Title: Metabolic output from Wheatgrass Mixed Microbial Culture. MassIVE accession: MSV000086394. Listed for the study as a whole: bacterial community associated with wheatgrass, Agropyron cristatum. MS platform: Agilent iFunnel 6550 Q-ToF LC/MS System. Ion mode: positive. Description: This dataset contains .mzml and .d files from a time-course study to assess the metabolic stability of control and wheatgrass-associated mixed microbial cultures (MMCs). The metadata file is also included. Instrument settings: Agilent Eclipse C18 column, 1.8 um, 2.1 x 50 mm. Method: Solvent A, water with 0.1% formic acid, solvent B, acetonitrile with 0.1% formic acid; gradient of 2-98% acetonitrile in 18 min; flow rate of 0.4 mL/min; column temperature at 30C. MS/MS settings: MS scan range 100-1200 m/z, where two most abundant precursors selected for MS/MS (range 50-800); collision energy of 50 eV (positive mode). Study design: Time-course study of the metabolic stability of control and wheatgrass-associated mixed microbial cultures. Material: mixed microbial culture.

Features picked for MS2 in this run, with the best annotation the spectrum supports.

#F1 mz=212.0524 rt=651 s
  [56.9644, 4]
  [65.0385, 100] <C5H5+ loss of C8H5NS>
  [66.0413, 4]
  [68.9790, 17] <C3HS+ loss of C10H9N>
  [77.0387, 6] <C6H5+ loss of C7H5NS>
  [82.9949, 3]
  [84.9587, 2]
  [104.0485, 5] <C7H6N+ loss of C6H4S>
  [108.0031, 6]
  [109.0107, 45] <C6H5S+ loss of C7H5N>
  [110.0118, 3]
  [111.0062, 5]
  [185.0967, 2]
Assignment: The ion is C13H10NS+. Class: Benzothiazoles.

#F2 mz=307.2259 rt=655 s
  [51.0219, 9] <C4H3+>
  [53.0371, 14]
  [55.0183, 11] <C3H3O+>
  [55.0537, 100] <C4H7+>
  [56.9641, 18]
  [57.0688, 60]
  [65.0386, 12] <C5H5+>
  [67.0536, 59] <C5H7+>
  [68.0577, 6]
  [69.0697, 20] <C5H9+>
  [72.9366, 6]
  [77.0383, 13] <C6H5+>
  [78.9843, 11]
  [79.0534, 25] <C6H7+>
  [80.0581, 18]
  [81.0012, 12]
  [81.0701, 24] <C6H9+>
  [84.9595, 17]
  [91.0533, 25] <C7H7+>
  [93.0695, 11] <C7H9+>
  [95.0481, 66] <C6H7O+>
  [96.9354, 9]
  [109.0646, 79] <C7H9O+ loss of C12H22O2>
  [115.0528, 15]
  [118.9204, 15]
  [119.0486, 6] <C8H7O+ loss of C11H24O2>
  [120.0530, 10]
  [121.0628, 12]
  [129.0687, 10]
  [134.0925, 7]
  [149.0272, 10]
  [165.1260, 16]
  [209.8687, 13]
  [223.0064, 10]
  [235.0657, 11]
  [264.0782, 8]
Assignment: The ion is C19H31O3+.
Chance of each structure for C19H30O3 [M+H]+: 10% Oxandrolone, CC12COC(=O)CC1CCC1C2CCC2(C)C1CCC2(C)O; 3% Dictyopyrone A, CC=CCCCCCCCCC(=O)C1=C(C)CC(C)OC1=O; 87% not listed

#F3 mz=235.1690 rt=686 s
  [55.0534, 31] <C4H7+ loss of C11H16O2>
  [56.9649, 32]
  [57.0698, 100] <C4H9+ loss of C11H14O2>
  [58.0736, 10]
  [58.9610, 9]
  [60.9574, 10]
  [65.0385, 8] <C5H5+ loss of C10H18O2>
  [67.0538, 23] <C5H7+ loss of C10H16O2>
  [68.0229, 8]
  [69.0701, 10] <C5H9+ loss of C10H14O2>
  [77.0390, 14] <C6H5+ loss of C9H18O2>
  [79.0540, 42] <C6H7+ loss of C9H16O2>
  [84.9595, 14]
  [89.0372, 8]
  [91.0533, 45] <C7H7+ loss of C8H16O2>
  [92.0575, 20]
  [94.0457, 7]
  [94.0731, 5]
  [96.9961, 7]
  [99.9706, 7]
  [103.0538, 6] <C8H7+ loss of C7H16O2>
  [104.0620, 9]
  [105.0325, 10] <C7H5O+ loss of C8H18O>
  [105.0707, 10] <C8H9+ loss of C7H14O2>
  [107.0474, 16]
  [128.0576, 6]
  [129.0671, 10]
  [132.9039, 39]
  [133.0633, 7]
  [144.0806, 11]
  [149.0954, 14] <C10H13O+ loss of C5H10O>
  [164.0223, 5]
  [177.0690, 6]
  [191.0826, 6]
  [202.0756, 12]
  [207.0871, 10]
Assignment: The ion is C15H23O2+.

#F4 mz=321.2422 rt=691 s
  [53.0382, 5] <C4H5+>
  [55.0175, 8] <C3H3O+>
  [55.0539, 95] <C4H7+>
  [56.0570, 4]
  [57.0693, 21] <C4H9+>
  [59.0488, 4]
  [67.0540, 23] <C5H7+>
  [68.0572, 3]
  [69.0698, 14] <C5H9+>
  [71.0493, 4]
  [77.0386, 8] <C6H5+>
  [79.0541, 30] <C6H7+>
  [80.0579, 3]
  [81.0698, 27] <C6H9+>
  [82.0726, 2]
  [83.0855, 5] <C6H11+>
  [91.0539, 17] <C7H7+>
  [93.0695, 10] <C7H9+>
  [95.0488, 3]
  [95.0853, 13] <C7H11+>
  [105.0696, 8] <C8H9+>
  [107.0492, 3]
  [107.0852, 6] <C8H11+>
  [108.0562, 2]
  [109.0644, 42] <C7H9O+>
  [109.1001, 2]
  [110.0678, 6]
  [119.0847, 4]
  [121.0649, 4]
  [122.0727, 16] <C8H10O+•>
  [123.0800, 100] <C8H11O+ loss of C12H22O2>
  [124.0835, 12]
  [135.0803, 39] <C9H11O+ loss of C11H22O2>
  [136.0852, 6]
  [149.0955, 3]
  [179.1426, 9] <C12H19O+ loss of C8H14O2>
Assignment: Ion C20H33O3+, likely [M+H]+ of C20H32O3; structure open.

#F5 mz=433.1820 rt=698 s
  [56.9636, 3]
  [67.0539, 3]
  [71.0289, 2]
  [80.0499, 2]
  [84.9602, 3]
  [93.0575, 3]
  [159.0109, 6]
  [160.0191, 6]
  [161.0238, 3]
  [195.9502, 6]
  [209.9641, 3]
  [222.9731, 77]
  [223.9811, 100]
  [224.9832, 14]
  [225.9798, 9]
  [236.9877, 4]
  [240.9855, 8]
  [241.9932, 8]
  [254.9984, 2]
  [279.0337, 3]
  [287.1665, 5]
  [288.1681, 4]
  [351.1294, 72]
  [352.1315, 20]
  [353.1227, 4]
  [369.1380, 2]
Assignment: Unknown.

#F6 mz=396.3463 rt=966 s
  [55.0539, 14] <C4H7+>
  [57.0688, 5]
  [67.0538, 5] <C5H7+>
  [69.0698, 27] <C5H9+>
  [79.0541, 4] <C6H7+>
  [81.0694, 5] <C6H9+>
  [83.0850, 5] <C6H11+>
  [86.0958, 100] <C5H12N+>
  [87.0998, 6]
  [91.0531, 2]
  [93.0693, 2]
  [95.0849, 5] <C7H11+>
  [97.1018, 3]
Assignment: Ion C24H46NO3+, likely [M+H]+ of C24H45NO3; structure open. Class: Carboxylic acids and derivatives.

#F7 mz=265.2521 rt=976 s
  [51.0219, 3]
  [53.0386, 5] <C4H5+>
  [55.0175, 3]
  [55.0537, 100] <C4H7+>
  [56.0570, 10]
  [56.9633, 3]
  [57.0321, 3]
  [57.0696, 5] <C4H9+>
  [65.0384, 3]
  [67.0540, 25] <C5H7+ loss of C13H26O>
  [68.0564, 2]
  [69.0697, 23] <C5H9+ loss of C13H24O>
  [70.0708, 3]
  [77.0380, 10] <C6H5+ loss of C12H28O>
  [78.0397, 3]
  [79.0540, 22] <C6H7+ loss of C12H26O>
  [81.0691, 5] <C6H9+ loss of C12H24O>
  [82.0728, 3]
  [83.0855, 2]
  [84.9374, 6]
  [85.9368, 4]
  [91.0547, 9] <C7H7+ loss of C11H26O>
  [93.0691, 7] <C7H9+ loss of C11H24O>
  [95.0848, 9] <C7H11+ loss of C11H22O>
  [97.0655, 3]
  [105.0685, 3]
  [115.0545, 6]
  [119.0604, 2]
  [128.0595, 2]
  [165.0703, 5]
  [179.0827, 3]
  [193.0618, 2]
  [196.9650, 3]
Assignment: The ion is C18H33O+.

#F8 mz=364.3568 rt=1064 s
  [55.0175, 5] <C3H3O+>
  [55.0538, 100] <C4H7+>
  [56.0573, 6]
  [57.0693, 33] <C4H9+>
  [58.0722, 2]
  [67.0541, 5] <C5H7+>
  [69.0699, 34] <C5H9+>
  [70.0726, 2]
  [71.0855, 7] <C5H11+>
  [72.0442, 4]
  [72.0803, 3]
  [79.0539, 7] <C6H7+>
  [81.0700, 6] <C6H9+>
  [83.0479, 2]
  [83.0856, 20] <C6H11+>
  [84.0875, 3]
  [86.0970, 2]
  [93.0693, 7] <C7H9+>
  [95.0851, 6] <C7H11+>
  [97.0637, 2]
  [97.1000, 3]
  [100.0758, 4] <C5H10NO+>
  [107.0854, 2]
Assignment: The ion is C24H46NO+.

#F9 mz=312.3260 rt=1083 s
  [55.0173, 6] <C3H3O+>
  [55.0537, 13] <C4H7+>
  [57.0332, 11] <C3H5O+>
  [57.0694, 84] <C4H9+>
  [58.0290, 2]
  [58.0732, 5]
  [67.0536, 4]
  [69.0702, 4]
  [70.0654, 3]
  [71.0489, 4] <C4H7O+>
  [71.0849, 6] <C5H11+>
  [72.0444, 100] <C3H6NO+>
  [72.0798, 4]
  [73.0481, 7]
  [74.0601, 3]
  [81.0693, 3]
  [87.0683, 7]
  [100.0757, 30] <C5H10NO+>
  [102.0913, 7] <C5H12NO+>
  [114.0909, 3]
  [116.1063, 6] <C6H14NO+ loss of C14H28>
Assignment: Ion C20H42NO+, likely [M+H]+ of C20H41NO; structure open. Class: Fatty Acyls.
Chance of each structure for C20H41NO [M+H]+: 43% N,N-dimethyloctadecanamide, CCCCCCCCCCCCCCCCCC(=O)N(C)C; 57% not listed
